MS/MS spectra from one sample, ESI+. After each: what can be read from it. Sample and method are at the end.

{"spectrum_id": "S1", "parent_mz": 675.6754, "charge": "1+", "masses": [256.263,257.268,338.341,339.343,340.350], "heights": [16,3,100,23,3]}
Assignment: Ion formula C44H87N2O2+; adduct and structure open. RT 548 s.

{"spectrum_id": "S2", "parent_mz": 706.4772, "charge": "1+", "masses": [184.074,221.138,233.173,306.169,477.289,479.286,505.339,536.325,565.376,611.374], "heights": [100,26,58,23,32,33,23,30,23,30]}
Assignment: Peaks explained: 306.169 C17H24NO4+, 233.173 C12H25O4+, 184.074 C5H15NO4P+. Level 3: PC O-32:7 | C40H68NO7P | [M+H]+. Sum composition; the individual chains are not resolved. RT 548 s.

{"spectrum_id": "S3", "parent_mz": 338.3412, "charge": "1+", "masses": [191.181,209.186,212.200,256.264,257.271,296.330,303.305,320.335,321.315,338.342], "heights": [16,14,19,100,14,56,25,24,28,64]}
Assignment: Ion formula C22H44NO+; adduct and structure open. RT 556 s.
Possible structures for C22H43NO [M+H]+ (probability): 14% N-cyclohexylhexadecanamide, CCCCCCCCCCCCCCCC(=O)NC1CCCCC1 | 86% other

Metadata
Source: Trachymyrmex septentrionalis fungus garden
MS platform: maXis
Extract: dichloromethane/methanol
Material: fungus garden
Method: C18 reversed phase, ESI, maXis Q-TOF
Dataset: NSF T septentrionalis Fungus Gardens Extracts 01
